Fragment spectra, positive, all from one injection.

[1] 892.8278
563.5056:2[C36H67O4+] 577.5200:8[C37H69O4+] 579.5334:5[C37H71O4+] 591.5319:26 593.5483:26[C38H73O4+] 605.5506:17[C39H73O4+] 619.5647:15[C40H75O4+] 621.5867:2[C40H77O4+] 857.7210:2 892.8319:100[precursor]
Annotation?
[M+NH4]+ of TG 53:1, C56H106O6 (rule-based lipid annotation). Only the total of carbons and double bonds is known. It comes off at 11.0 min.

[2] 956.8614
599.5021:16[C39H67O4+] 601.5207:6[C39H69O4+] 607.5720:1 633.5788:1 655.5618:2 657.5816:9[C43H77O4+] 659.5956:28[C43H79O4+] 661.6059:4[C42H79NO4+•] 939.8411:10[C61H111O6+ (loss of NH3)] 956.8634:100[precursor]
Identity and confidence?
Level 3: TG 58:4 | C61H110O6 | [M+NH4]+. Only the total of carbons and double bonds is known. It comes off at 11.0 min.

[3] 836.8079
184.0729:2 537.5256:54[C35H69O3+] 549.4880:5 551.5067:6[C35H67O4+] 563.5398:100[C37H71O3+] 565.5521:14 577.5202:16 591.5629:3 819.7783:16[C53H103O5+ (loss of NH3)] 836.7953:78
Best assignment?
Ion formula probably C53H106NO5+. It comes off at 11.1 min.

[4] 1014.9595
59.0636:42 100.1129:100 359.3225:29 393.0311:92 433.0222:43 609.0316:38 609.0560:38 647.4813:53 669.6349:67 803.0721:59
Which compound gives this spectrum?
Unknown. It comes off at 11.2 min.

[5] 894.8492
523.4736:5[C33H63O4+] 551.5042:12[C35H67O4+] 565.5212:5[C36H69O4+] 579.5341:6[C37H71O4+] 593.5487:18[C38H73O4+] 607.5630:11 621.5789:38 635.5995:8[C41H79O4+] 649.6107:6[C42H81O4+] 894.8484:100[precursor]
Identity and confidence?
Lipid: TG 53:0 (C56H108O6, [M+NH4]+). Only the total of carbons and double bonds is known. It comes off at 11.2 min.

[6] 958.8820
573.4861:3[C37H65O4+] 575.4994:2 601.5167:25 603.5317:4 659.5938:27 661.6107:24[C43H81O4+] 663.6301:3[C43H83O4+] 685.6152:4[C45H81O4+] 941.8474:4 958.8760:100[precursor]
Best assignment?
[M+NH4]+ of TG 58:3, C61H112O6 (rule-based lipid annotation). Only the total of carbons and double bonds is known. It comes off at 11.2 min.

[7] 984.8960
599.5003:19 601.5163:5 603.5385:1 685.6077:8 687.6243:36 689.6456:3[C45H85O4+] 949.8549:1[C63H113O5+ (loss of H2O + NH3)] 967.8584:13 981.7277:1 984.8926:100[precursor]
Best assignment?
The ion is best explained as C63H118NO6+. It comes off at 11.2 min.

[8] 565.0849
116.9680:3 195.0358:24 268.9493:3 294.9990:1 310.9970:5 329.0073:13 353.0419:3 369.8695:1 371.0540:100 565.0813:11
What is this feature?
Not annotated. It comes off at 11.2 min.

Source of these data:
Organism or sample type: Homo sapiens
Method: QTOF positive mode
Time: baseline before first ECT
Material: blood plasma
Treatment: electroconvulsive therapy
Clinical group: treatment-resistant depression
Dataset: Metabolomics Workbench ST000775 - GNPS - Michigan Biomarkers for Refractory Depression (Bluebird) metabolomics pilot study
